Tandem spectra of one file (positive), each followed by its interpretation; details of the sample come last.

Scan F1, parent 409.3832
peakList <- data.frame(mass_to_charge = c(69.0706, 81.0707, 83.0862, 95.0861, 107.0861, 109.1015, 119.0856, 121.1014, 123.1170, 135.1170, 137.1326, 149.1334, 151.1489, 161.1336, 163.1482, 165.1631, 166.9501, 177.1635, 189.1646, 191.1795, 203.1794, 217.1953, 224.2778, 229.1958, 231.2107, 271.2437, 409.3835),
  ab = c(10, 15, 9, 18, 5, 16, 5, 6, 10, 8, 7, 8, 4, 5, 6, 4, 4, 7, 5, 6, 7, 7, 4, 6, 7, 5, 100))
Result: Composition C30H49+; not identified further. (p = 1.00). Eluted at 17.7 min.
Peaks:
69.0706: C5H9+
81.0707: C6H9+
83.0862: C6H11+
95.0861: C7H11+
107.0861: C8H11+
109.1015: C8H13+
119.0856: C9H11+
121.1014: C9H13+
123.1170: C9H15+
135.1170: C10H15+
137.1326: C10H17+
149.1334: C11H17+
151.1489: C11H19+
161.1336: C12H17+
163.1482: C12H19+
189.1646: C14H21+
191.1795: C14H23+
217.1953: C16H25+ loss of C14H24
229.1958: C17H25+ loss of C13H24
271.2437: C20H31+ loss of C10H18
409.3835: C30H49+ precursor

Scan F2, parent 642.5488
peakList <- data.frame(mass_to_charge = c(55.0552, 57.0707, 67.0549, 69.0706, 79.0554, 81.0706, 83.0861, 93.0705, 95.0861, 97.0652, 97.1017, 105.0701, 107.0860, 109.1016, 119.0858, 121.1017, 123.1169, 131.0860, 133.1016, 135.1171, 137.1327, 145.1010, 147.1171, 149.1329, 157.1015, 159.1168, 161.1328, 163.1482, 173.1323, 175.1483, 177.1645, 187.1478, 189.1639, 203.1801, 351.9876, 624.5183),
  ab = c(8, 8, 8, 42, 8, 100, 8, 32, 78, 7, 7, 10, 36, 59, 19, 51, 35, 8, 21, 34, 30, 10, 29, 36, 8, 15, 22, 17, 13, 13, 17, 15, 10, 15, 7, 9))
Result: C41H72NO4+; most likely C41H68O4 as [M+NH4]+. No structure assigned. Class: Prenol lipids. (p = 0.99). Eluted at 17.8 min.
Peaks:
55.0552: C4H7+
57.0707: C4H9+
67.0549: C5H7+
69.0706: C5H9+
79.0554: C6H7+
81.0706: C6H9+
83.0861: C6H11+
93.0705: C7H9+
95.0861: C7H11+
97.0652: C6H9O+
97.1017: C7H13+
105.0701: C8H9+
107.0860: C8H11+
109.1016: C8H13+
119.0858: C9H11+
121.1017: C9H13+
123.1169: C9H15+
131.0860: C10H11+
133.1016: C10H13+
135.1171: C10H15+
137.1327: C10H17+
145.1010: C11H13+
147.1171: C11H15+
149.1329: C11H17+
157.1015: C12H13+
159.1168: C12H15+
161.1328: C12H17+
163.1482: C12H19+
175.1483: C13H19+
177.1645: C13H21+
189.1639: C14H21+
203.1801: C15H23+

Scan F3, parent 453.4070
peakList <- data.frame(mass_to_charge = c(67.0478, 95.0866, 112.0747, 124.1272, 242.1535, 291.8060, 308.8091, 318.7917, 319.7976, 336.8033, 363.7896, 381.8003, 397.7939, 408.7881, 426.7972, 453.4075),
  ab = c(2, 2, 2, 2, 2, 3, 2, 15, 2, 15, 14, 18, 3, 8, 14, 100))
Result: No annotation. Eluted at 17.8 min.

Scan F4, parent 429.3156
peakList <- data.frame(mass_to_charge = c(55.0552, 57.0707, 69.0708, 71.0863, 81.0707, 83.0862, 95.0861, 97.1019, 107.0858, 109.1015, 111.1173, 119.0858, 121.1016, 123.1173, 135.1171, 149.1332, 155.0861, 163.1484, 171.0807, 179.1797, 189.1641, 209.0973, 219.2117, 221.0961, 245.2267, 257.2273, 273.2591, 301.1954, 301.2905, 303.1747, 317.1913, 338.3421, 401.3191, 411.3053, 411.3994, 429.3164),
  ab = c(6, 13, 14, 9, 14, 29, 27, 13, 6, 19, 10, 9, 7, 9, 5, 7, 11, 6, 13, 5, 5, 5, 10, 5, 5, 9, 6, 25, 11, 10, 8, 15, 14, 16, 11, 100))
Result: Composition C31H41O+; not identified further. Another ion of the same compound would help confirm this. (p = 0.92). Eluted at 17.9 min.
Peaks:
55.0552: C4H7+
57.0707: C4H9+
69.0708: C5H9+
71.0863: C5H11+
81.0707: C6H9+
83.0862: C6H11+
95.0861: C7H11+
97.1019: C7H13+
107.0858: C8H11+
109.1015: C8H13+
111.1173: C8H15+
119.0858: C9H11+
121.1016: C9H13+
123.1173: C9H15+
135.1171: C10H15+
149.1332: C11H17+
155.0861: C12H11+
163.1484: C12H19+
171.0807: C12H11O+
179.1797: C13H23+
189.1641: C14H21+
209.0973: C15H13O+
219.2117: C16H27+
245.2267: C18H29+ loss of C13H12O
257.2273: C19H29+ loss of C12H12O
273.2591: C20H33+ loss of C11H8O
317.1913: C23H25O+ loss of C8H16
429.3164: C31H41O+ precursor

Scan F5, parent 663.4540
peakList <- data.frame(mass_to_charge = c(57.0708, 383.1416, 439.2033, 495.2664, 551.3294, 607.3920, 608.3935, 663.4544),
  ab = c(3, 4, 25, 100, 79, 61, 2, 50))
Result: Putatively Tris(2,4-di-tert-butylphenyl)phosphate (C42H63O4P, [M+H]+): CC(C)(C)c1ccc(OP(=O)(Oc2ccc(C(C)(C)C)cc2C(C)(C)C)Oc2ccc(C(C)(C)C)cc2C(C)(C)C)c(C(C)(C)C)c1. Eluted at 18.1 min.
Peaks:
383.1416: C22H24O4P+
551.3294: C34H48O4P+ loss of C8H16
663.4544: C42H64O4P+ precursor

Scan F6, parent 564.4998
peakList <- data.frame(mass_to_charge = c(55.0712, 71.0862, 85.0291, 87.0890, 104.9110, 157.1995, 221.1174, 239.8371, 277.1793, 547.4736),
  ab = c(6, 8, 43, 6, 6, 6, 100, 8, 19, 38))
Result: Composition C35H66NO4+; not identified further. (p = 0.92). Eluted at 18.7 min.
Peaks:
71.0862: C5H11+
85.0291: C4H5O2+
221.1174: C13H17O3+
547.4736: C35H63O4+ loss of NH3

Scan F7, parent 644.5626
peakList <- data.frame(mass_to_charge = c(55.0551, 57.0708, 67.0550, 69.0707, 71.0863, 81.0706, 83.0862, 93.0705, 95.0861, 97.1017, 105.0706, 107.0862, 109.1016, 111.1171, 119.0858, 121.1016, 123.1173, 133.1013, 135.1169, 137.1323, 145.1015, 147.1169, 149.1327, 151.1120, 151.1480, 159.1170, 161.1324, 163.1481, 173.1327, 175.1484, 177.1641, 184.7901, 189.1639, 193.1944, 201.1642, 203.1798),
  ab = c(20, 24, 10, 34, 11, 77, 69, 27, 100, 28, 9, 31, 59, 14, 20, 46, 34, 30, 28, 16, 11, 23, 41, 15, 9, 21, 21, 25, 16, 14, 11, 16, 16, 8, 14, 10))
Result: C41H74NO4+; most likely C41H70O4 as [M+NH4]+. No structure assigned. (p = 0.78). Eluted at 18.9 min.
Peaks:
55.0551: C4H7+
57.0708: C4H9+
67.0550: C5H7+
69.0707: C5H9+
71.0863: C5H11+
81.0706: C6H9+
83.0862: C6H11+
93.0705: C7H9+
95.0861: C7H11+
97.1017: C7H13+
105.0706: C8H9+
107.0862: C8H11+
109.1016: C8H13+
111.1171: C8H15+
119.0858: C9H11+
121.1016: C9H13+
123.1173: C9H15+
133.1013: C10H13+
135.1169: C10H15+
137.1323: C10H17+
145.1015: C11H13+
147.1169: C11H15+
149.1327: C11H17+
151.1120: C10H15O+
151.1480: C11H19+
159.1170: C12H15+
161.1324: C12H17+
163.1481: C12H19+
173.1327: C13H17+
175.1484: C13H19+
177.1641: C13H21+
189.1639: C14H21+
201.1642: C15H21+
203.1798: C15H23+

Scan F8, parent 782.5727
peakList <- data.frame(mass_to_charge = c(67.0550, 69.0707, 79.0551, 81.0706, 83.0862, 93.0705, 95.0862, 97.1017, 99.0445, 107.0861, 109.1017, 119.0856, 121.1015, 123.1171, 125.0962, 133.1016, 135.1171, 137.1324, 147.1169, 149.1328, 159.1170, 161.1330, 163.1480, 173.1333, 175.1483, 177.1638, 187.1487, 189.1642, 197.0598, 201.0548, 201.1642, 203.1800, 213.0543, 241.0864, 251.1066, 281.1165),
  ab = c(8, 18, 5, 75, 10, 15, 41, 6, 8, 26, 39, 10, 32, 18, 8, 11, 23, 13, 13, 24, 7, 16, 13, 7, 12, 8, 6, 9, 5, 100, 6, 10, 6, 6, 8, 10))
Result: C51H76NO5+; most likely C51H72O5 as [M+NH4]+. No structure assigned. Class: Prenol lipids. (p = 0.93). Eluted at 19.4 min.
Peaks:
67.0550: C5H7+
69.0707: C5H9+
79.0551: C6H7+
81.0706: C6H9+
83.0862: C6H11+
93.0705: C7H9+
95.0862: C7H11+
97.1017: C7H13+
99.0445: C5H7O2+
107.0861: C8H11+
109.1017: C8H13+
119.0856: C9H11+
121.1015: C9H13+
123.1171: C9H15+
125.0962: C8H13O+
133.1016: C10H13+
135.1171: C10H15+
137.1324: C10H17+
147.1169: C11H15+
149.1328: C11H17+
159.1170: C12H15+
161.1330: C12H17+
163.1480: C12H19+
173.1333: C13H17+
175.1483: C13H19+
177.1638: C13H21+
187.1487: C14H19+
189.1642: C14H21+
197.0598: C13H9O2+
201.0548: C12H9O3+
201.1642: C15H21+
203.1800: C15H23+
241.0864: C15H13O3+

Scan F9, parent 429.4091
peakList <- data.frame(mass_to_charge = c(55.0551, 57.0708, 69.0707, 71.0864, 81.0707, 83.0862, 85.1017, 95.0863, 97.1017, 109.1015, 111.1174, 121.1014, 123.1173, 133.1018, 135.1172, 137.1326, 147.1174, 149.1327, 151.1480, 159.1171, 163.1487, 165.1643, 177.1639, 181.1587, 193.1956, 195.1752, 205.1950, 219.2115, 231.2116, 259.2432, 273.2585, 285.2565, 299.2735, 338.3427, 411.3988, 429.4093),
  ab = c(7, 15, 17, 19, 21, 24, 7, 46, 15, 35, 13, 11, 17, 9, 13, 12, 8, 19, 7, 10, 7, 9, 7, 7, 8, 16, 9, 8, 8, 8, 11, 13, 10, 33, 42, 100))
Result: Composition C30H53O+; not identified further. (p = 1.00). Eluted at 19.5 min.
Peaks:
55.0551: C4H7+
57.0708: C4H9+
69.0707: C5H9+
71.0864: C5H11+
81.0707: C6H9+
83.0862: C6H11+
85.1017: C6H13+
95.0863: C7H11+
97.1017: C7H13+
109.1015: C8H13+
111.1174: C8H15+
121.1014: C9H13+
123.1173: C9H15+
133.1018: C10H13+
135.1172: C10H15+
137.1326: C10H17+
147.1174: C11H15+
149.1327: C11H17+
151.1480: C11H19+
159.1171: C12H15+
163.1487: C12H19+
165.1643: C12H21+
177.1639: C13H21+
181.1587: C12H21O+
193.1956: C14H25+
195.1752: C13H23O+
219.2115: C16H27+
231.2116: C17H27+ loss of C13H26O
259.2432: C19H31+ loss of C11H22O
273.2585: C20H33+ loss of C10H20O
429.4093: C30H53O+ precursor

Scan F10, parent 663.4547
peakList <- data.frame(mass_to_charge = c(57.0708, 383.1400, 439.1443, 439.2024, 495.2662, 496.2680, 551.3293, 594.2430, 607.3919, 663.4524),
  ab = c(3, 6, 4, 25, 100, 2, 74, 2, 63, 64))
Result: No annotation. Eluted at 19.7 min.

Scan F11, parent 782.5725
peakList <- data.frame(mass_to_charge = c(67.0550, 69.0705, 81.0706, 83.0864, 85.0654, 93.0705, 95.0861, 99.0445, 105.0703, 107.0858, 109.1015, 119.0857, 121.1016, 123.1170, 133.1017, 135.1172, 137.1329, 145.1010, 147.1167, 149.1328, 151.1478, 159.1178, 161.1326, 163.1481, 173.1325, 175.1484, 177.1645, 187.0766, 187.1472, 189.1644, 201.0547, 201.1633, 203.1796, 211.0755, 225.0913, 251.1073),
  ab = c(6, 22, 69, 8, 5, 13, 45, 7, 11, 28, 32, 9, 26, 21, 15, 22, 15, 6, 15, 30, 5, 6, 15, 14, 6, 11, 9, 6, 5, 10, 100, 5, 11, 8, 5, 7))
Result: C51H76NO5+; most likely C51H72O5 as [M+NH4]+. No structure assigned. (p = 0.93). Eluted at 19.7 min.
Peaks:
67.0550: C5H7+
69.0705: C5H9+
81.0706: C6H9+
83.0864: C6H11+
85.0654: C5H9O+
93.0705: C7H9+
95.0861: C7H11+
99.0445: C5H7O2+
105.0703: C8H9+
107.0858: C8H11+
109.1015: C8H13+
119.0857: C9H11+
121.1016: C9H13+
123.1170: C9H15+
133.1017: C10H13+
135.1172: C10H15+
137.1329: C10H17+
145.1010: C11H13+
147.1167: C11H15+
149.1328: C11H17+
159.1178: C12H15+
161.1326: C12H17+
163.1481: C12H19+
173.1325: C13H17+
175.1484: C13H19+
177.1645: C13H21+
187.0766: C12H11O2+
189.1644: C14H21+
201.0547: C12H9O3+
203.1796: C15H23+
211.0755: C14H11O2+
225.0913: C15H13O2+
251.1073: C17H15O2+

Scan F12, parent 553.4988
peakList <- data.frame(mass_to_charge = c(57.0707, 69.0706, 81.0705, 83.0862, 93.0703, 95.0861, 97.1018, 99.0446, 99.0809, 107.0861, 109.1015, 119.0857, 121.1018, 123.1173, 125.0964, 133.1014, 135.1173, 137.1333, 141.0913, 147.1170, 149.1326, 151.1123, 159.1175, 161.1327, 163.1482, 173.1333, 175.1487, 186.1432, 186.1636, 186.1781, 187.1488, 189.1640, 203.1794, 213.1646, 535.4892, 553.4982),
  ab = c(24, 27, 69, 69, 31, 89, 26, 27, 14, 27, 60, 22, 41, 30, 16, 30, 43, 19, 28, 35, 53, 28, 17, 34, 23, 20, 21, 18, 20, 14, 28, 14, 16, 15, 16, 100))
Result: Ion formula probably C38H65O2+. (p = 0.63). Eluted at 19.9 min.
Peaks:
57.0707: C4H9+
69.0706: C5H9+
81.0705: C6H9+
83.0862: C6H11+
93.0703: C7H9+
95.0861: C7H11+
97.1018: C7H13+
99.0446: C5H7O2+
99.0809: C6H11O+
107.0861: C8H11+
109.1015: C8H13+
119.0857: C9H11+
121.1018: C9H13+
123.1173: C9H15+
125.0964: C8H13O+
133.1014: C10H13+
135.1173: C10H15+
137.1333: C10H17+
141.0913: C8H13O2+
147.1170: C11H15+
149.1326: C11H17+
151.1123: C10H15O+
159.1175: C12H15+
161.1327: C12H17+
163.1482: C12H19+
173.1333: C13H17+
175.1487: C13H19+
187.1488: C14H19+
189.1640: C14H21+
203.1794: C15H23+
213.1646: C16H21+
535.4892: C38H63O+ loss of H2O
553.4982: C38H65O2+ precursor

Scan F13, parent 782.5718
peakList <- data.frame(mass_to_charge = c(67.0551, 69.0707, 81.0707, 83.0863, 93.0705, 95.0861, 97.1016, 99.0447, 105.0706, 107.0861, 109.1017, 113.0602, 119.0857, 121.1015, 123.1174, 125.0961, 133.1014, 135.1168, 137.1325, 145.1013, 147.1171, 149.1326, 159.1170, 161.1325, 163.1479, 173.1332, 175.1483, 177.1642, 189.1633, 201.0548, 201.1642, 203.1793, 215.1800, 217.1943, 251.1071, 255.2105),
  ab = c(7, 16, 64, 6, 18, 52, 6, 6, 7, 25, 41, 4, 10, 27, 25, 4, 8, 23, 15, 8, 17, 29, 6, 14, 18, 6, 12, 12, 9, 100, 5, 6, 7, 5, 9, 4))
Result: C51H76NO5+; most likely C51H72O5 as [M+NH4]+. No structure assigned. (p = 0.93). Eluted at 20.0 min.
Peaks:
67.0551: C5H7+
69.0707: C5H9+
81.0707: C6H9+
83.0863: C6H11+
93.0705: C7H9+
95.0861: C7H11+
97.1016: C7H13+
99.0447: C5H7O2+
105.0706: C8H9+
107.0861: C8H11+
109.1017: C8H13+
113.0602: C6H9O2+
119.0857: C9H11+
121.1015: C9H13+
123.1174: C9H15+
125.0961: C8H13O+
133.1014: C10H13+
135.1168: C10H15+
137.1325: C10H17+
145.1013: C11H13+
147.1171: C11H15+
149.1326: C11H17+
159.1170: C12H15+
161.1325: C12H17+
163.1479: C12H19+
173.1332: C13H17+
175.1483: C13H19+
177.1642: C13H21+
201.0548: C12H9O3+
201.1642: C15H21+
215.1800: C16H23+
251.1071: C17H15O2+

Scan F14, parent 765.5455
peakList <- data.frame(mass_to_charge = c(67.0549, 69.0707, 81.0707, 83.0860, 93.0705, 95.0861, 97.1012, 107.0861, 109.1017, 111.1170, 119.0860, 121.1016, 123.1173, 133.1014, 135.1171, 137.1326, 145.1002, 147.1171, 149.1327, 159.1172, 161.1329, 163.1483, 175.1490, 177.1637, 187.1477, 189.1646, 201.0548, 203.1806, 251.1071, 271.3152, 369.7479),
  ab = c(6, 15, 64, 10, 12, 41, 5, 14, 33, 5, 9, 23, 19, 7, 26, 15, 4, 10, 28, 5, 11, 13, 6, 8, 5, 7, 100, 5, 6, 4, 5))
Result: Composition C51H73O5+; not identified further. Another ion of the same compound would help confirm this. (p = 0.91). Eluted at 20.0 min.
Peaks:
67.0549: C5H7+
69.0707: C5H9+
81.0707: C6H9+
83.0860: C6H11+
93.0705: C7H9+
95.0861: C7H11+
97.1012: C7H13+
107.0861: C8H11+
109.1017: C8H13+
111.1170: C8H15+
119.0860: C9H11+
121.1016: C9H13+
123.1173: C9H15+
133.1014: C10H13+
135.1171: C10H15+
137.1326: C10H17+
147.1171: C11H15+
149.1327: C11H17+
159.1172: C12H15+
161.1329: C12H17+
163.1483: C12H19+
175.1490: C13H19+
177.1637: C13H21+
189.1646: C14H21+
201.0548: C12H9O3+
203.1806: C15H23+
251.1071: C17H15O2+

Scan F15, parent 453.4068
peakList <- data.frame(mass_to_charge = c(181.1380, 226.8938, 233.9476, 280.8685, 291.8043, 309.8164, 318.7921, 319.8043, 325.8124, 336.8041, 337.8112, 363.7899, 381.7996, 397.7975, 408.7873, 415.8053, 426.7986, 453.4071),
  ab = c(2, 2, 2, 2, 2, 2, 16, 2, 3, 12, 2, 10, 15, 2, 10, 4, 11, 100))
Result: Not annotated. Eluted at 20.1 min.

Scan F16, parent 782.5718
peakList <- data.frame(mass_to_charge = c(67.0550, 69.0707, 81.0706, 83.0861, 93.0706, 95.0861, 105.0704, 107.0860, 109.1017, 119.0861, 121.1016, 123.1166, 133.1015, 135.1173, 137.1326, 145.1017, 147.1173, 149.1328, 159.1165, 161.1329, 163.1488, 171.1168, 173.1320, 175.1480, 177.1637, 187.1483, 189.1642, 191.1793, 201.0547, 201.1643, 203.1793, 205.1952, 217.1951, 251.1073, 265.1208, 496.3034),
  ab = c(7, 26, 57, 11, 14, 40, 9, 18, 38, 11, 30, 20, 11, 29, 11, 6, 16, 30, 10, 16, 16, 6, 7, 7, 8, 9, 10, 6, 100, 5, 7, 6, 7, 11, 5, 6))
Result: C51H76NO5+; most likely C51H72O5 as [M+NH4]+. No structure assigned. Class: Prenol lipids. (p = 0.93). Eluted at 20.1 min.
Peaks:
67.0550: C5H7+
69.0707: C5H9+
81.0706: C6H9+
83.0861: C6H11+
93.0706: C7H9+
95.0861: C7H11+
105.0704: C8H9+
107.0860: C8H11+
109.1017: C8H13+
119.0861: C9H11+
121.1016: C9H13+
123.1166: C9H15+
133.1015: C10H13+
135.1173: C10H15+
137.1326: C10H17+
145.1017: C11H13+
147.1173: C11H15+
149.1328: C11H17+
161.1329: C12H17+
163.1488: C12H19+
171.1168: C13H15+
175.1480: C13H19+
177.1637: C13H21+
187.1483: C14H19+
189.1642: C14H21+
201.0547: C12H9O3+
201.1643: C15H21+
205.1952: C15H25+
217.1951: C16H25+
251.1073: C17H15O2+

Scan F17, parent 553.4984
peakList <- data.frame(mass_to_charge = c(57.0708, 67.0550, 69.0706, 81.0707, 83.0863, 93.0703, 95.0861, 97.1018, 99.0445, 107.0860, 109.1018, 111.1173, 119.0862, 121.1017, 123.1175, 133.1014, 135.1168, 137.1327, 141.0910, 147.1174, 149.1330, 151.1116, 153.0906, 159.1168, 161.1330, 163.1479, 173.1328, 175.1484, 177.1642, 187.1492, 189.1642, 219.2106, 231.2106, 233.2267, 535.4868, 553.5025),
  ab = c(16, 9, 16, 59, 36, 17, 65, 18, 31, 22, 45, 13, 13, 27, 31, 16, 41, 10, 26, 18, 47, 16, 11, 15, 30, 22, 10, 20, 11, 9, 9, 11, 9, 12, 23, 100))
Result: Ion formula probably C38H65O2+. (p = 0.63). Eluted at 20.1 min.
Peaks:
57.0708: C4H9+
67.0550: C5H7+
69.0706: C5H9+
81.0707: C6H9+
83.0863: C6H11+
93.0703: C7H9+
95.0861: C7H11+
97.1018: C7H13+
99.0445: C5H7O2+
107.0860: C8H11+
109.1018: C8H13+
111.1173: C8H15+
119.0862: C9H11+
121.1017: C9H13+
123.1175: C9H15+
133.1014: C10H13+
135.1168: C10H15+
137.1327: C10H17+
141.0910: C8H13O2+
147.1174: C11H15+
149.1330: C11H17+
151.1116: C10H15O+
159.1168: C12H15+
161.1330: C12H17+
173.1328: C13H17+
175.1484: C13H19+
177.1642: C13H21+
187.1492: C14H19+
189.1642: C14H21+
233.2267: C17H29+
553.5025: C38H65O2+ precursor

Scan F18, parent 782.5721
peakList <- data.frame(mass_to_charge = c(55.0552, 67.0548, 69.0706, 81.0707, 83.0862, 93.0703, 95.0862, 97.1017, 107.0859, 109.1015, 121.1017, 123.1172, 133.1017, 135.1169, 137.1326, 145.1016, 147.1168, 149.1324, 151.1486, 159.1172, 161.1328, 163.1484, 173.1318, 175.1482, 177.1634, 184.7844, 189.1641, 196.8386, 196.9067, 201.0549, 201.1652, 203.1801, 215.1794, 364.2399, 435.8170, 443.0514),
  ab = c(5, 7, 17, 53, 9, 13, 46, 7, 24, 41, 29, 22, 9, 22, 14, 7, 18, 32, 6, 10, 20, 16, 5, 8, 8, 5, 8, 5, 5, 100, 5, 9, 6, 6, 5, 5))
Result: C51H76NO5+; most likely C51H72O5 as [M+NH4]+. No structure assigned. (p = 0.92). Eluted at 20.2 min.
Peaks:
55.0552: C4H7+
67.0548: C5H7+
69.0706: C5H9+
81.0707: C6H9+
83.0862: C6H11+
93.0703: C7H9+
95.0862: C7H11+
97.1017: C7H13+
107.0859: C8H11+
109.1015: C8H13+
121.1017: C9H13+
123.1172: C9H15+
133.1017: C10H13+
135.1169: C10H15+
137.1326: C10H17+
145.1016: C11H13+
147.1168: C11H15+
149.1324: C11H17+
151.1486: C11H19+
159.1172: C12H15+
161.1328: C12H17+
163.1484: C12H19+
175.1482: C13H19+
189.1641: C14H21+
201.0549: C12H9O3+
201.1652: C15H21+
203.1801: C15H23+

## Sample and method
Organism: Halapricum desulfurican
MS platform: Q Exactive
Material: archaeal cells, intact polar lipids
Strain: HSR12-1
Project: Lipidome of archaea From Hypersaline Lakes1
